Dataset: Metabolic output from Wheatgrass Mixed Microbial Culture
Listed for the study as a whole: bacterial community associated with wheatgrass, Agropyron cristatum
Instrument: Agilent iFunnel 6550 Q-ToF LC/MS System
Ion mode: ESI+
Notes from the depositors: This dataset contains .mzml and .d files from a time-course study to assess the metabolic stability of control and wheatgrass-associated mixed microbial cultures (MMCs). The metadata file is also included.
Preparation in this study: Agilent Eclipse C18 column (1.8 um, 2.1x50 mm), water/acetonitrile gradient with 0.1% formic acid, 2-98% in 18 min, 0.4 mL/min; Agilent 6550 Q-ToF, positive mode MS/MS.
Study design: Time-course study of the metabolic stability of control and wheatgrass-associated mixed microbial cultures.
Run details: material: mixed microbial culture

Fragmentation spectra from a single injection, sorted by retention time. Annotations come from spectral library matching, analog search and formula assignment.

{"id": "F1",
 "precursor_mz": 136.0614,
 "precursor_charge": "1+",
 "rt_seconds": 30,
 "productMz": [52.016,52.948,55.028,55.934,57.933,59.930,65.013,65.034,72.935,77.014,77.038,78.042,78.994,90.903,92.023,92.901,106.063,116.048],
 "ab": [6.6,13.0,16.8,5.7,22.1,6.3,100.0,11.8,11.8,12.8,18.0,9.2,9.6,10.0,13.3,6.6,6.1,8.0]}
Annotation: Ion formula C5H6N5+; adduct and structure open. Confidence 0.99.
Annotated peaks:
92.023 = C4H2N3+
77.014 = C4HN2+
65.013 = C3HN2+
55.028 = C2H3N2+

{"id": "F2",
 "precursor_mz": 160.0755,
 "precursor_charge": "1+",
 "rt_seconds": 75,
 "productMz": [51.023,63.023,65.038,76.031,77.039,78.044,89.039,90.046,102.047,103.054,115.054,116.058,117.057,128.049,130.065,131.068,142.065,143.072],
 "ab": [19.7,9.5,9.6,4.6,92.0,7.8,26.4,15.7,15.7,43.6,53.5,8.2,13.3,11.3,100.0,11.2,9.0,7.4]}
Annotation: Likely formula C10H9NO ([M+H]+, ion C10H10NO+). Confidence 0.99.
Annotated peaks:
142.065 = C10H8N+
130.065 = C9H8N+
128.049 = C9H6N+
115.054 = C9H7+
103.054 = C8H7+
102.047 = C8H6+•
90.046 = C7H6+•
89.039 = C7H5+
77.039 = C6H5+
65.038 = C5H5+
63.023 = C5H3+
51.023 = C4H3+

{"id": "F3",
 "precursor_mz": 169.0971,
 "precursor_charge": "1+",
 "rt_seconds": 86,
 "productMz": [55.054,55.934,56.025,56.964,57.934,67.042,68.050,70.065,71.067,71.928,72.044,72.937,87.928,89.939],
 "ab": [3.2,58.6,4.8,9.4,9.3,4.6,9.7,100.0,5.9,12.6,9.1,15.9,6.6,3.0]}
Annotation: Ion formula C8H13N2O2+; adduct and structure open. Confidence 0.99.
Ranked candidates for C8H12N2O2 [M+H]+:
N-prop-2-enoylpyrrolidine-2-carboxamide, C=CC(=O)NC(=O)C1CCCN1 (0.06)
Cyclo(-Ala-Pro), CC1N=C(O)C2CCCN2C1=O (0.05)
something else (0.89)
Annotated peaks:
72.044 = C3H6NO+
70.065 = C4H8N+
68.050 = C4H6N+

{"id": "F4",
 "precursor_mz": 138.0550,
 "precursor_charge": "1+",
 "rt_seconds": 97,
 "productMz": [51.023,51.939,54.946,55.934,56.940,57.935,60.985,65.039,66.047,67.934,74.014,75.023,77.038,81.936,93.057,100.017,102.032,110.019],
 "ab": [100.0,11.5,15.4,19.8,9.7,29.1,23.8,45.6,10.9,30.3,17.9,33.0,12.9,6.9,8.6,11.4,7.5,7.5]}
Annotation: Ion formula C7H8NO2+; adduct and structure open. Likely class: Benzene and substituted derivatives. Confidence 1.00.
Annotated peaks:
77.038 = C6H5+
65.039 = C5H5+
51.023 = C4H3+

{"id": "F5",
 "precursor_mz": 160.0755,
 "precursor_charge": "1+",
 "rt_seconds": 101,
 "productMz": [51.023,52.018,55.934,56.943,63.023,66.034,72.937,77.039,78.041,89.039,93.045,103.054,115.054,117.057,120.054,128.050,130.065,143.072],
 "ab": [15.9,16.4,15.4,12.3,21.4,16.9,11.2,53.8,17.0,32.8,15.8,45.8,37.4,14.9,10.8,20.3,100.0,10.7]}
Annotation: Likely formula C10H9NO ([M+H]+, ion C10H10NO+). Confidence 0.96.
Annotated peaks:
143.072 = C10H9N+•
130.065 = C9H8N+
128.050 = C9H6N+
117.057 = C8H7N+•
115.054 = C9H7+
103.054 = C8H7+
89.039 = C7H5+
77.039 = C6H5+
66.034 = C4H4N+
63.023 = C5H3+
52.018 = C3H2N+
51.023 = C4H3+

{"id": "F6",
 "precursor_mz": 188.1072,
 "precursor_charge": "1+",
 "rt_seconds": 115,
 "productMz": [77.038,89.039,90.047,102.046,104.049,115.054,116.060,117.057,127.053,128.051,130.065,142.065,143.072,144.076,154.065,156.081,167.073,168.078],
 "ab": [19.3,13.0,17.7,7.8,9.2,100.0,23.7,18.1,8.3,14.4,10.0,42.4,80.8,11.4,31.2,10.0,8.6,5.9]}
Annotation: Likely formula C12H13NO ([M+H]+, ion C12H14NO+). Confidence 1.00.
Ranked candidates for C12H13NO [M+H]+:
3-quinolin-4-ylpropan-1-ol, OCCCc1ccnc2ccccc12 (0.43)
something else (0.57)
Annotated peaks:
156.081 = C11H10N+
154.065 = C11H8N+
143.072 = C10H9N+•
142.065 = C10H8N+
130.065 = C9H8N+
115.054 = C9H7+
104.049 = C7H6N+
90.047 = C7H6+•
89.039 = C7H5+
77.038 = C6H5+

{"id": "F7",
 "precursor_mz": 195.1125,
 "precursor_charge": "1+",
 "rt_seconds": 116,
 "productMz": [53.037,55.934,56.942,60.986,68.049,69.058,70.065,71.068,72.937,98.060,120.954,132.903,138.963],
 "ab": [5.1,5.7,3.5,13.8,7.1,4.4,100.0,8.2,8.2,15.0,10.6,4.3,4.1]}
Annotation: Ion formula C10H15N2O2+; adduct and structure open. Confidence 0.99.
Annotated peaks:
98.060 = C5H8NO+
70.065 = C4H8N+
68.049 = C4H6N+

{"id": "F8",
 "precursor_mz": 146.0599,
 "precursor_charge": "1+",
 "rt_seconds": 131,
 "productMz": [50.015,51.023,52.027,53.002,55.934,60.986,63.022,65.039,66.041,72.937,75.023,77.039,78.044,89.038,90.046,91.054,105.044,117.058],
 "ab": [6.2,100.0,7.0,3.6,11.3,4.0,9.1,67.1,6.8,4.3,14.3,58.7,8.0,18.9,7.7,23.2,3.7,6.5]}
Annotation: Ion formula C9H8NO+; adduct and structure open. Confidence 0.99.
Annotated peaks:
91.054 = C7H7+
89.038 = C7H5+
77.039 = C6H5+
65.039 = C5H5+
63.022 = C5H3+
51.023 = C4H3+

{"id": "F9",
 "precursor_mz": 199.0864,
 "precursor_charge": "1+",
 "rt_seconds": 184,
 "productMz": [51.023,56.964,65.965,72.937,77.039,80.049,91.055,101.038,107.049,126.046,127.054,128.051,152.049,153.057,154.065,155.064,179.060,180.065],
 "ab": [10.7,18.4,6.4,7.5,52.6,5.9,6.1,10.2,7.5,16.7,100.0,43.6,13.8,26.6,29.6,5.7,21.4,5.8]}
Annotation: Likely formula C12H10N2O ([M+H]+, ion C12H11N2O+). Confidence 0.99.
Annotated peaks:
154.065 = C11H8N+
153.057 = C11H7N+•
152.049 = C11H6N+
127.054 = C10H7+
126.046 = C10H6+•
107.049 = C7H7O+
101.038 = C8H5+
91.055 = C7H7+
80.049 = C5H6N+
77.039 = C6H5+
51.023 = C4H3+

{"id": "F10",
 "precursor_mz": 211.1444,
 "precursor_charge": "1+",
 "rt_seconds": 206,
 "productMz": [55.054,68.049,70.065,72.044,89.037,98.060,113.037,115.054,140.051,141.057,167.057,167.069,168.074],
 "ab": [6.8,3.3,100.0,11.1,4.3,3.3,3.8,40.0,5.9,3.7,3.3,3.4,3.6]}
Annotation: Ion formula C11H19N2O2+; adduct and structure open. Likely class: Carboxylic acids and derivatives. Confidence 0.99.
Ranked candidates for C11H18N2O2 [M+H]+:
Cyclo(proline-leucine), CC(C)CC1NC(=O)C2CCCN2C1=O (0.26)
something else (0.74)
Annotated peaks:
115.054 = C9H7+
72.044 = C3H6NO+
70.065 = C4H8N+
55.054 = C4H7+

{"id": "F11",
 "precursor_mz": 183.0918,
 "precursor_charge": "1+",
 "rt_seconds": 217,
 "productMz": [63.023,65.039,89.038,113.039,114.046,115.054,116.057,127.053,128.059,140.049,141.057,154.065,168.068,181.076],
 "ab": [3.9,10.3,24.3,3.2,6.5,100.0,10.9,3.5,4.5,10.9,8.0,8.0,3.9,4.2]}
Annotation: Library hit: Harman; C12H10N2; [M+H]+; Cc1nccc2c1[nH]c1ccccc12.
Annotated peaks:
154.065 = C11H8N+
140.049 = C10H6N+
115.054 = C9H7+
113.039 = C9H5+
89.038 = C7H5+
65.039 = C5H5+
63.023 = C5H3+

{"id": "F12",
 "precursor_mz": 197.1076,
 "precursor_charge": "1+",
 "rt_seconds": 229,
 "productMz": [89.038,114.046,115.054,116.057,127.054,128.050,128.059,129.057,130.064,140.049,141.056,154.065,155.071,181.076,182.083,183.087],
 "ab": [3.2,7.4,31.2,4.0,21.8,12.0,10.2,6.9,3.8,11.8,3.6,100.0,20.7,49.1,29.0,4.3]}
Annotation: Ion formula C13H13N2+; adduct and structure open. Confidence 1.00.
Annotated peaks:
182.083 = C12H10N2+•
181.076 = C12H9N2+
154.065 = C11H8N+
140.049 = C10H6N+
128.050 = C9H6N+
127.054 = C10H7+
115.054 = C9H7+

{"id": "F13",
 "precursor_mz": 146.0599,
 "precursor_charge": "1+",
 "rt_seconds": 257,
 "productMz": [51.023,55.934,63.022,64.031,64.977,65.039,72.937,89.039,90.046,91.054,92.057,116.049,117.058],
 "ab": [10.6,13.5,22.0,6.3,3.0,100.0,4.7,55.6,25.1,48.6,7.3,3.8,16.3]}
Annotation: Ion formula C9H8NO+; adduct and structure open. Confidence 1.00.
Annotated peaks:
117.058 = C8H7N+•
91.054 = C7H7+
90.046 = C7H6+•
89.039 = C7H5+
65.039 = C5H5+
63.022 = C5H3+
51.023 = C4H3+

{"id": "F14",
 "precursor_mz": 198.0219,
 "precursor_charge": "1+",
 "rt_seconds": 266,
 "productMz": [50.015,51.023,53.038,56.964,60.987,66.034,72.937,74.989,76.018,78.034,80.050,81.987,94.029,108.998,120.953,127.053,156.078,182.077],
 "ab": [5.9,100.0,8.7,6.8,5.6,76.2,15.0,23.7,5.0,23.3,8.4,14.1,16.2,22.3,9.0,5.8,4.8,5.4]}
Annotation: Likely formula C8H7NO3S ([M+H]+, ion C8H8NO3S+). Likely class: Pyridines and derivatives. Confidence 0.95.
Ranked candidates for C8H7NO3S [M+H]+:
6-methylsulfanylcarbonylpyridine-2-carboxylic acid, CSC(=O)c1cccc(C(=O)O)n1 (in silico) (0.13)
something else (0.87)
Annotated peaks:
108.998 = C5H3NS+•
94.029 = C5H4NO+
81.987 = C4H2S+•
80.050 = C5H6N+
78.034 = C5H4N+
74.989 = C2H3OS+
66.034 = C4H4N+
53.038 = C4H5+
51.023 = C4H3+

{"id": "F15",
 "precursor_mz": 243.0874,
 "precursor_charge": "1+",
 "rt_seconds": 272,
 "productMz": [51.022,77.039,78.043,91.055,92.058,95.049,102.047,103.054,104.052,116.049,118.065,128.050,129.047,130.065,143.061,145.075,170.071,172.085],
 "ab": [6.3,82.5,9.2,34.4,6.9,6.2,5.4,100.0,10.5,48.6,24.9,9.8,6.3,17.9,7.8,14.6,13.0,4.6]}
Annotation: Level 2: lumichrome | C12H10N4O2 | [M+H]+ | Cc1cc2nc3nc(O)nc(O)c3nc2cc1C No standard was run, so an isomer is possible. Class: Organoheterocyclic compounds / Pteridines and derivatives.
Annotated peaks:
170.071 = C10H8N3+
145.075 = C9H9N2+
143.061 = C9H7N2+
130.065 = C9H8N+
128.050 = C9H6N+
118.065 = C8H8N+
116.049 = C8H6N+
103.054 = C8H7+
91.055 = C7H7+
77.039 = C6H5+ phenyl
51.022 = C4H3+

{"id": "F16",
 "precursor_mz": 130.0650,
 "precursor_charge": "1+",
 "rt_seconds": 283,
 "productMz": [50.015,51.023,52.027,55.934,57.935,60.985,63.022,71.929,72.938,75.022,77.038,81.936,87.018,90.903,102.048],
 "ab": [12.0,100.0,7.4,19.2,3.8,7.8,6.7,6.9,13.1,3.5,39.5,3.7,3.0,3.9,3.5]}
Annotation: Ion formula C9H8N+; adduct and structure open. Confidence 1.00.
Annotated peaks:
77.038 = C6H5+
63.022 = C5H3+
51.023 = C4H3+
50.015 = C4H2+•

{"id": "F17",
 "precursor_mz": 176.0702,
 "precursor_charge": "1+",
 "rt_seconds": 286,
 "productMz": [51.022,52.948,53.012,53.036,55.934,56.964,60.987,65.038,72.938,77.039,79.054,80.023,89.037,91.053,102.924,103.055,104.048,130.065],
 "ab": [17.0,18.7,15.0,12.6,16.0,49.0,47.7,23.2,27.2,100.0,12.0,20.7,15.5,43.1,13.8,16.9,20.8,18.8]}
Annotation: Likely formula C10H9NO2 ([M+H]+, ion C10H10NO2+). Confidence 0.97.
Ranked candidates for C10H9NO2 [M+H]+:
7-Amino-4-methylcoumarin, Cc1cc(=O)oc2cc(N)ccc12 (0.35)
something else (0.65)
Annotated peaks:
130.065 = C9H8N+
104.048 = C7H6N+
103.055 = C8H7+
91.053 = C7H7+
79.054 = C6H7+
77.039 = C6H5+
65.038 = C5H5+
51.022 = C4H3+

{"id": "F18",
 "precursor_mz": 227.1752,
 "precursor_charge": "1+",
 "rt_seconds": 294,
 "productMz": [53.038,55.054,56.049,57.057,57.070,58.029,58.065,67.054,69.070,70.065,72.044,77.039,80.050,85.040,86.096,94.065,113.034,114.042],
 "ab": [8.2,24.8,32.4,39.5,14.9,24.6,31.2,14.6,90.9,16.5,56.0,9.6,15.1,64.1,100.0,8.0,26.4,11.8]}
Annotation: Likely formula C12H22N2O2 ([M+H]+, ion C12H23N2O2+). Likely class: Carboxylic acids and derivatives. Confidence 0.98.
Annotated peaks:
113.034 = C4H5N2O2+
94.065 = C6H8N+
86.096 = C5H12N+
85.040 = C3H5N2O+
80.050 = C5H6N+
77.039 = C6H5+
72.044 = C3H6NO+
70.065 = C4H8N+
69.070 = C5H9+
67.054 = C5H7+
58.065 = C3H8N+
58.029 = C2H4NO+
57.070 = C4H9+
56.049 = C3H6N+
55.054 = C4H7+
53.038 = C4H5+

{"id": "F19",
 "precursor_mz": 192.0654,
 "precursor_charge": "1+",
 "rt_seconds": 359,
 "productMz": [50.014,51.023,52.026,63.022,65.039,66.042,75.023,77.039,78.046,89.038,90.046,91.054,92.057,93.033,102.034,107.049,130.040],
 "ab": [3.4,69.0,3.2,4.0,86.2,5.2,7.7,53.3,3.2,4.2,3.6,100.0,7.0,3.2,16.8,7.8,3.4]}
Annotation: Likely formula C10H9NO3 ([M+H]+, ion C10H10NO3+). Confidence 1.00.
Ranked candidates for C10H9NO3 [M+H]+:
5-hydroxyindole-3-acetic acid, O=C(O)Cc1c[nH]c2ccc(O)cc12 (0.17)
something else (0.83)
Annotated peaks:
107.049 = C7H7O+
102.034 = C7H4N+
91.054 = C7H7+
89.038 = C7H5+
77.039 = C6H5+
65.039 = C5H5+
63.022 = C5H3+
51.023 = C4H3+

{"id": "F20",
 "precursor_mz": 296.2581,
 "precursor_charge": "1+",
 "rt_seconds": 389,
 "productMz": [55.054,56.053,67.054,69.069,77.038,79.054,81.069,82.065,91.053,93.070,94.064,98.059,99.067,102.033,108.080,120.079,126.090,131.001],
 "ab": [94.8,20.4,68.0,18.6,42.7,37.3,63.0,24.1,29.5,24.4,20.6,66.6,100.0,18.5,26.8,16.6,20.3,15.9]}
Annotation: Likely formula C18H33NO2 ([M+H]+, ion C18H34NO2+). Confidence 0.90.
Annotated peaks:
108.080 = C7H10N+
98.059 = C5H8NO+
94.064 = C6H8N+
93.070 = C7H9+
91.053 = C7H7+
82.065 = C5H8N+
81.069 = C6H9+
79.054 = C6H7+
77.038 = C6H5+
67.054 = C5H7+
55.054 = C4H7+

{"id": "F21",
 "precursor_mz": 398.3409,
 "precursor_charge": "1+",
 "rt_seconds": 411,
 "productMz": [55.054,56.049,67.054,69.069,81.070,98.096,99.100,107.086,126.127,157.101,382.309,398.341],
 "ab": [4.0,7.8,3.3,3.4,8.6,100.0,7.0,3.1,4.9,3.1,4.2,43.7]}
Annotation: Level 2: Solanidine | C27H43NO | [M+H]+ | CC1CCC2C(C)C3C(CC4C5CC=C6CC(O)CCC6(C)C5CCC43C)N2C1.
Annotated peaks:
398.341 = precursor
382.309 = C26H40NO+
157.101 = C12H13+
126.127 = C8H16N+
107.086 = C8H11+
98.096 = C6H12N+
81.070 = C6H9+
69.069 = C5H9+
67.054 = C5H7+
56.049 = C3H6N+
55.054 = C4H7+

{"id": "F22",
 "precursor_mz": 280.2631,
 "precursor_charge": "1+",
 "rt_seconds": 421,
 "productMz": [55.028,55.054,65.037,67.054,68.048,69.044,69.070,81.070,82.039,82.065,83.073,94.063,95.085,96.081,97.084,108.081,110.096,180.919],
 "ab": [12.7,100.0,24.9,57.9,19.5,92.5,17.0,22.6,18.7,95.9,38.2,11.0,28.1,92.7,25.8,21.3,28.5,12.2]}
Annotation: Ion formula C18H34NO+; adduct and structure open. Confidence 0.99.
Annotated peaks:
110.096 = C7H12N+
108.081 = C7H10N+
96.081 = C6H10N+
95.085 = C7H11+
82.065 = C5H8N+
81.070 = C6H9+
69.070 = C5H9+
67.054 = C5H7+
55.054 = C4H7+

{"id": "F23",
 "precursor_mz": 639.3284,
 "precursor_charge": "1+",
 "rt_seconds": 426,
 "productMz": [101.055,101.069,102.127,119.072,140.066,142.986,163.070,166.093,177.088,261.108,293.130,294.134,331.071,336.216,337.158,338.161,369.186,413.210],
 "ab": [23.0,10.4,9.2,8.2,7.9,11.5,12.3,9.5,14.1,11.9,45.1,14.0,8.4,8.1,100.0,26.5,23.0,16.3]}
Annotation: Not annotated.

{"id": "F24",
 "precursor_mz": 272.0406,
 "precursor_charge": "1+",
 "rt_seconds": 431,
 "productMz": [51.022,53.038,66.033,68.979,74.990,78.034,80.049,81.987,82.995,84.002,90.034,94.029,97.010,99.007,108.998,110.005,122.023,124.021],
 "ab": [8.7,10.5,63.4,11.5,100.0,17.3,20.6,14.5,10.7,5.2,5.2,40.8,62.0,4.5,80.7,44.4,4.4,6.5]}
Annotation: Likely formula C11H13NO3S2 ([M+H]+, ion C11H14NO3S2+). Likely class: Pyridines and derivatives. Confidence 0.96.
Annotated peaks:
124.021 = C6H6NS+
122.023 = C6H4NO2+
110.005 = C5H4NS+
108.998 = C5H3NS+•
99.007 = C4H3O3+
97.010 = C5H5S+
94.029 = C5H4NO+
90.034 = C6H4N+
82.995 = C4H3S+
81.987 = C4H2S+•
80.049 = C5H6N+
78.034 = C5H4N+
74.990 = C2H3OS+
68.979 = C3HS+
66.033 = C4H4N+
53.038 = C4H5+
51.022 = C4H3+

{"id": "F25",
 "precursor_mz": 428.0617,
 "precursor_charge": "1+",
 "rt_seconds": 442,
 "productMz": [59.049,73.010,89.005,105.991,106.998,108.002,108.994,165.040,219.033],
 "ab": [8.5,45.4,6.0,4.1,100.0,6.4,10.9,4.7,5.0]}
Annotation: Not annotated.

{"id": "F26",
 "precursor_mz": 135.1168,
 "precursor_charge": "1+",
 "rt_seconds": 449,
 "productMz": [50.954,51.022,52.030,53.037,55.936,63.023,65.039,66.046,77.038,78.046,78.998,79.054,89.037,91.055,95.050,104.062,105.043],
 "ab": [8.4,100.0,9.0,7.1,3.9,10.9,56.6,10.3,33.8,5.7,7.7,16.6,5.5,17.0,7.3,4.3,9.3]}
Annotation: Ion formula C10H15+; adduct and structure open. Confidence 1.00.
Annotated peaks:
91.055 = C7H7+
79.054 = C6H7+
77.038 = C6H5+
65.039 = C5H5+
63.023 = C5H3+
51.022 = C4H3+

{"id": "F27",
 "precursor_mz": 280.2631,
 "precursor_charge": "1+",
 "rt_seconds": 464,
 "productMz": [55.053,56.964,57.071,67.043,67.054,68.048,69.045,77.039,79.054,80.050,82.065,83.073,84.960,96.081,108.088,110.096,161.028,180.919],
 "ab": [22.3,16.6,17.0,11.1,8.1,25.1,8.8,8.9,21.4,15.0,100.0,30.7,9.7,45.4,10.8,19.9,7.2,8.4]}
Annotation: Ion formula C18H34NO+; adduct and structure open. Confidence 0.99.
Annotated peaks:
110.096 = C7H12N+
96.081 = C6H10N+
82.065 = C5H8N+
80.050 = C5H6N+
79.054 = C6H7+
77.039 = C6H5+
68.048 = C4H6N+
67.054 = C5H7+
57.071 = C4H9+
55.053 = C4H7+

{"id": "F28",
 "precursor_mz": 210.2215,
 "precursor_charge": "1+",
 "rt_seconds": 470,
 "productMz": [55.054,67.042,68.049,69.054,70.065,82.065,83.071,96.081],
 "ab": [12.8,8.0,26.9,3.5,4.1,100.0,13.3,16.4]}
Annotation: Ion formula C14H28N+; adduct and structure open. Confidence 0.99.
Annotated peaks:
96.081 = C6H10N+
82.065 = C5H8N+
70.065 = C4H8N+
68.049 = C4H6N+
55.054 = C4H7+

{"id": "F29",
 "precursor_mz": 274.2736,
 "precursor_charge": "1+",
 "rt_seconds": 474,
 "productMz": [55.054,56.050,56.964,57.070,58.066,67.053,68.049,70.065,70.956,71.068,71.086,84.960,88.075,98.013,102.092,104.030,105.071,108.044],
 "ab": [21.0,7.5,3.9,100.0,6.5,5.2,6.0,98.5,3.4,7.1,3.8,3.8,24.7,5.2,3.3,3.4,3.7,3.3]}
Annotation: Ion formula C16H36NO2+; adduct and structure open. Confidence 0.98.
Annotated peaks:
67.053 = C5H7+
57.070 = C4H9+
55.054 = C4H7+
